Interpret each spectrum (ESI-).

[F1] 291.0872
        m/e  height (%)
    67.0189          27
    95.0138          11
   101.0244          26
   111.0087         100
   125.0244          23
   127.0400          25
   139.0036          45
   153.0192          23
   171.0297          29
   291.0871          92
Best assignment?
Composition C15H15O6-; not identified further. Collision energy 27.5.

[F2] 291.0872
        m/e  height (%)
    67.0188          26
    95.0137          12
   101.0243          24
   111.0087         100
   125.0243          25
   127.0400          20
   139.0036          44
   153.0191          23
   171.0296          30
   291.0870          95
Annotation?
Assigned ions: 171.0296 C7H7O5-, 111.0087 C5H3O3-. Composition C15H15O6-; not identified further. Collision energy 27.5.

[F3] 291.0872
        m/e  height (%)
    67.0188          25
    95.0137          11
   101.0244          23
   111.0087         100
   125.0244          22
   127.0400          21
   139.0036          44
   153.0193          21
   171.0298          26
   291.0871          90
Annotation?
Main product ions: 171.0298 C7H7O5-, 111.0087 C5H3O3-, 67.0188 C4H3O-. Composition C15H15O6-; not identified further. Collision energy 27.5.

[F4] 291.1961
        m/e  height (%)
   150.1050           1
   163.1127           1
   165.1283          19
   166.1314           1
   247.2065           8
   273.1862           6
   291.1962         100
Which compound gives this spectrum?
Fragment formulas: 273.1862 C18H25O2-, 247.2065 C17H27O-, 165.1283 C11H17O-. Likely formula C18H28O3 ([M-H]-, ion C18H27O3-). Class: Fatty Acyls. Collision energy 27.5.
Ranked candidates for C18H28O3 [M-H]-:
- 0.28 8-[3-oxo-2-[(E)-pent-2-enyl]cyclopenten-1-yl]octanoic acid, CCC=CCC1=C(CCCCCCCC(=O)O)CCC1=O
- 0.12 10-OPDA, CCC=CCC1C=CC(=O)C1CCCCCCCC(=O)O
- 0.04 CCCCC=CC1CCC(=O)C1CC=CCCCC(=O)O
- 0.56 other

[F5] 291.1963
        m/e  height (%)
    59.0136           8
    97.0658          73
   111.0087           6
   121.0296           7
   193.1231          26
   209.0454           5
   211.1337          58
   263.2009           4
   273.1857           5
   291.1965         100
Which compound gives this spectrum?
Main product ions: 211.1337 C12H19O3-, 193.1231 C12H17O2-, 121.0296 C7H5O2-, 111.0087 C5H3O3-, 97.0658 C6H9O-, 59.0136 C2H3O2-. Composition C18H27O3-; not identified further. Collision energy 27.5.

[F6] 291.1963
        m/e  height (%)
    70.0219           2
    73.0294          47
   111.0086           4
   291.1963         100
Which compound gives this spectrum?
Assigned ions: 111.0086 C5H3O3-, 73.0294 C3H5O2-. Likely formula C18H28O3 ([M-H]-, ion C18H27O3-). Collision energy 27.5.

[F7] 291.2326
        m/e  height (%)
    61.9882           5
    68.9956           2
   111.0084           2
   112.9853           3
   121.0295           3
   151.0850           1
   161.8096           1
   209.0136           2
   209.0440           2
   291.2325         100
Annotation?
Not annotated. Collision energy 27.5.

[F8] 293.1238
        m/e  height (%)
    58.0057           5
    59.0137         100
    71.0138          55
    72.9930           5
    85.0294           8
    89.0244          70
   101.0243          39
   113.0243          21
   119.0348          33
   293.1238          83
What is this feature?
Fragment formulas: 89.0244 C3H5O3-, 71.0138 C3H3O2-, 59.0137 C2H3O2-. Likely formula C12H22O8 ([M-H]-, ion C12H21O8-). Collision energy 27.5.

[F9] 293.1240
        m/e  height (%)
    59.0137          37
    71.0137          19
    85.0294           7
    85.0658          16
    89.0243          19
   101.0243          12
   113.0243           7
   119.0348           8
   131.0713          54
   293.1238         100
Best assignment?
Likely formula C12H22O8 ([M-H]-, ion C12H21O8-). Collision energy 27.5.

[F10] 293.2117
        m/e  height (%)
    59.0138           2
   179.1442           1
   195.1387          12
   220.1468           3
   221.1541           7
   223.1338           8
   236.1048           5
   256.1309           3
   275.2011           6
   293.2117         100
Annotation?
Peaks explained: 223.1338 C13H19O3-, 195.1387 C12H19O2-. Composition C18H29O3-; not identified further. Class: Fatty Acyls. Collision energy 27.5.

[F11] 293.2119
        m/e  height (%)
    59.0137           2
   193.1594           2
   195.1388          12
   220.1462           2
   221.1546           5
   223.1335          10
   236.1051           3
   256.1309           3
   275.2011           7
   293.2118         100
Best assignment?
Composition C18H29O3-; not identified further. Collision energy 27.5.

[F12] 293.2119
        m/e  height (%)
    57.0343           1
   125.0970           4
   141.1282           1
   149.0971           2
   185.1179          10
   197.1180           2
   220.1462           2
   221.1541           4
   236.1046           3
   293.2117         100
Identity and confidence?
Fragments: 197.1180 C11H17O3-, 185.1179 C10H17O3-, 149.0971 C10H13O-, 141.1282 C9H17O-, 125.0970 C8H13O-, 57.0343 C3H5O-. Composition C18H29O3-; not identified further. Collision energy 27.5.

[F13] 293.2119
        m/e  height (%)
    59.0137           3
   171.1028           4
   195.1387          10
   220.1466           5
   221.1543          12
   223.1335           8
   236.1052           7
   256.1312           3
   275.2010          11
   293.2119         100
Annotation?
Composition C18H29O3-; not identified further. Class: Fatty Acyls. Collision energy 27.5.

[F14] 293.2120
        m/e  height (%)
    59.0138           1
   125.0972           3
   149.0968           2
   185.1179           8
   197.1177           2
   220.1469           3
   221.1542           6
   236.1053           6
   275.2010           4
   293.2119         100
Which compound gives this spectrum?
Composition C18H29O3-; not identified further. Class: Fatty Acyls. Collision energy 27.5.

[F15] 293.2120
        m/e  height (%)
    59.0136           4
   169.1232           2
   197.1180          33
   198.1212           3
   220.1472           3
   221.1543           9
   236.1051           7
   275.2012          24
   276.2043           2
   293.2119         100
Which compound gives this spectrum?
Composition C18H29O3-; not identified further. Class: Fatty Acyls. Collision energy 27.5.

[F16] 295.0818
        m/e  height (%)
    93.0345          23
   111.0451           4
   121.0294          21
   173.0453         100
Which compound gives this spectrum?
Composition C14H15O7-; not identified further. Class: Organooxygen compounds. Collision energy 27.5.

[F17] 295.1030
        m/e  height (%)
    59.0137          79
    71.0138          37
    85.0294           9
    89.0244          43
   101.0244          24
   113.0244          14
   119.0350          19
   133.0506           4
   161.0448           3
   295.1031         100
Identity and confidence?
Likely formula C11H20O9 ([M-H]-, ion C11H19O9-). Collision energy 27.5.

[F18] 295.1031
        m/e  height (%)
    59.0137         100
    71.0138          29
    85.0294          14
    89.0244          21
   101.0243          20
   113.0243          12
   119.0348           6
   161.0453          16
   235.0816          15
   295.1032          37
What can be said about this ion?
Composition C11H19O9-; not identified further. Collision energy 27.5.

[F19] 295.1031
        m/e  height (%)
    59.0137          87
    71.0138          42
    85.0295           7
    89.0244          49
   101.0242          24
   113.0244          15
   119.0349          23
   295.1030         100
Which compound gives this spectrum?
Main product ions: 89.0244 C3H5O3-, 71.0138 C3H3O2-, 59.0137 C2H3O2-. Likely formula C11H20O9 ([M-H]-, ion C11H19O9-). Collision energy 27.5.

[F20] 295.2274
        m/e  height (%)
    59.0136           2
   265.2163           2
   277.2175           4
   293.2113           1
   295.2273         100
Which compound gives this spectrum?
Composition C18H31O3-; not identified further. Class: Fatty Acyls. Collision energy 27.5.

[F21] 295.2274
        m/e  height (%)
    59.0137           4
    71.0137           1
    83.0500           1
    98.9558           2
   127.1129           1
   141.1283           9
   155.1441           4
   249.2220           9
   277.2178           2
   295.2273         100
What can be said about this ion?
Fragment formulas: 249.2220 C17H29O-, 155.1441 C10H19O-, 141.1283 C9H17O-, 59.0137 C2H3O2-. Composition C18H31O3-; not identified further. Collision energy 27.5.

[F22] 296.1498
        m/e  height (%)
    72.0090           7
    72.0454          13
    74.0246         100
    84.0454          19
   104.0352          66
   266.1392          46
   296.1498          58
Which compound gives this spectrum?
Fragments: 104.0352 C3H6NO3-, 84.0454 C4H6NO-, 74.0246 C2H4NO2-, 72.0454 C3H6NO-. Likely formula C15H23NO5 ([M-H]-, ion C15H22NO5-). Class: Carboxylic acids and derivatives. Collision energy 27.5.
Ranked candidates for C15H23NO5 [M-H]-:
- 0.15 CCC=CCC1C(=O)CCC1CC(=O)NC(CO)C(=O)O (in silico)
- 0.85 other

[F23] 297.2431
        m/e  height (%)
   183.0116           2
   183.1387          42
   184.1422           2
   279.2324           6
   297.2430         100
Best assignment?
Composition C18H33O3-; not identified further. Class: Fatty Acyls. Collision energy 27.5.

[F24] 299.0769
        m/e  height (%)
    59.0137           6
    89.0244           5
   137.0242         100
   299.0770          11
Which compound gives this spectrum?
Likely formula C13H16O8 ([M-H]-, ion C13H15O8-). Class: Organooxygen compounds. Collision energy 27.5.
Ranked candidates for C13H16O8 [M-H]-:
- 0.15 Benzoic acid + 1O, O-Hex, O=C(O)c1ccc(OC2OC(CO)C(O)C(O)C2O)cc1
- 0.85 other

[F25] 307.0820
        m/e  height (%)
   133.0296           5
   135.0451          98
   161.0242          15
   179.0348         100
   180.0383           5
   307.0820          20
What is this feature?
Likely formula C15H16O7 ([M-H]-, ion C15H15O7-). Collision energy 27.5.

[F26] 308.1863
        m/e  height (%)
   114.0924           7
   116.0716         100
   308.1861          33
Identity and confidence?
Likely formula C17H27NO4 ([M-H]-, ion C17H26NO4-). Class: Carboxylic acids and derivatives. Collision energy 27.5.
Ranked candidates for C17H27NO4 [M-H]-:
- 0.16 CCC=CCC1C(=O)CCC1CC(=O)NC(C(=O)O)C(C)C (in silico)
- 0.84 other

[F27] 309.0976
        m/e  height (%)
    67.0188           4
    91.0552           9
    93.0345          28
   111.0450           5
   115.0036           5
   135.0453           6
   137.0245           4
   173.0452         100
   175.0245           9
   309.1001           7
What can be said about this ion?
Likely formula C15H18O7 ([M-H]-, ion C15H17O7-). Collision energy 27.5.

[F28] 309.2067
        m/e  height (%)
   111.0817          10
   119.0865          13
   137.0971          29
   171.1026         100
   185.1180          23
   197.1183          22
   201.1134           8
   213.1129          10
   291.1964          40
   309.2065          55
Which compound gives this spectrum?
Composition C18H29O4-; not identified further. Class: Fatty Acyls. Collision energy 27.5.

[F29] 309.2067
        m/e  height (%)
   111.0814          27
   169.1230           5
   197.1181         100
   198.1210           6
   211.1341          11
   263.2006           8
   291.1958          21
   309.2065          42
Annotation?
Peaks explained: 197.1181 C11H17O3-, 111.0814 C7H11O-. Composition C18H29O4-; not identified further. Collision energy 27.5.

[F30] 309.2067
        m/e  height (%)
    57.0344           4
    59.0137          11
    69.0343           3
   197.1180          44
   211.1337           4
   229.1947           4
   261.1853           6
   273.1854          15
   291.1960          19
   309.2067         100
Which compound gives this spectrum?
Composition C18H29O4-; not identified further. Class: Fatty Acyls. Collision energy 27.5.

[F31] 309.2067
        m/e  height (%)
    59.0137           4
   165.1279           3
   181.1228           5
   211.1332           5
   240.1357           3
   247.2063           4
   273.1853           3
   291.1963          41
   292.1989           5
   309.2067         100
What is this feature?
Peaks explained: 291.1963 C18H27O3-, 59.0137 C2H3O2-. Composition C18H29O4-; not identified further. Class: Fatty Acyls. Collision energy 27.5.

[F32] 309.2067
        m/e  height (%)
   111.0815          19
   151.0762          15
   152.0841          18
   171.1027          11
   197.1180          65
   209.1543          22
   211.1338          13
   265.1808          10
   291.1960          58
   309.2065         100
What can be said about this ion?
Composition C18H29O4-; not identified further. Collision energy 27.5.

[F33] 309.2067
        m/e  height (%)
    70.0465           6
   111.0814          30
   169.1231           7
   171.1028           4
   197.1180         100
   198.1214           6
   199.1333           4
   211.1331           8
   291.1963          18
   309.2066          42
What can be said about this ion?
Fragments: 291.1963 C18H27O3-, 197.1180 C11H17O3-, 171.1028 C9H15O3-, 169.1231 C10H17O2-, 111.0814 C7H11O-. Composition C18H29O4-; not identified further. Collision energy 27.5.

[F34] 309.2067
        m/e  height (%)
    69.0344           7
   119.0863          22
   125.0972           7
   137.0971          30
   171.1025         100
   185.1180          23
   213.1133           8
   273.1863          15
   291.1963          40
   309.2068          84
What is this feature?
Composition C18H29O4-; not identified further. Class: Fatty Acyls. Collision energy 27.5.

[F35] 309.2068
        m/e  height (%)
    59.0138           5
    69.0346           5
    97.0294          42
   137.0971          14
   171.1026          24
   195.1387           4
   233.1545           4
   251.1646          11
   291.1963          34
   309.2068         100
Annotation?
Fragments: 291.1963 C18H27O3-, 171.1026 C9H15O3-, 137.0971 C9H13O-, 97.0294 C5H5O2-. Composition C18H29O4-; not identified further. Collision energy 27.5.

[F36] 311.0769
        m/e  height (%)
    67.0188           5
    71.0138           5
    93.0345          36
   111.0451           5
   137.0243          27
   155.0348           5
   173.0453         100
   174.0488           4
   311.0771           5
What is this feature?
Composition C14H15O8-; not identified further. Collision energy 27.5.

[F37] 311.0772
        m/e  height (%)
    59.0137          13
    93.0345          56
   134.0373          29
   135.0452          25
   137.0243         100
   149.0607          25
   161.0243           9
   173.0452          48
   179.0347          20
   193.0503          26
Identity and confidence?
Fragments: 193.0503 C10H9O4-, 173.0452 C7H9O5-, 137.0243 C7H5O3-, 93.0345 C6H5O-. Likely formula C14H16O8 ([M-H]-, ion C14H15O8-). Collision energy 27.5.
Ranked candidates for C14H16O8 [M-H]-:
- 0.27 O=C(OC1CC(O)(C(=O)O)CC(O)C1O)c1ccc(O)cc1
- 0.05 O=C(C=Cc1ccco1)OC1(C(=O)O)CC(O)C(O)C(O)C1
- 0.68 other

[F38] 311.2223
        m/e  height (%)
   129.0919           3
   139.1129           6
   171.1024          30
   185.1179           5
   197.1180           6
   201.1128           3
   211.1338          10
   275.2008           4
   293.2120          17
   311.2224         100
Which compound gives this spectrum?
Composition C18H31O4-; not identified further. Collision energy 27.5.

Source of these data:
Source given for the study: Osmanthus fragrans
Instrument: Q Exactive
Data set: Reference metabolome of Osmanthus fragrans, several tissues, redundant spectra removed
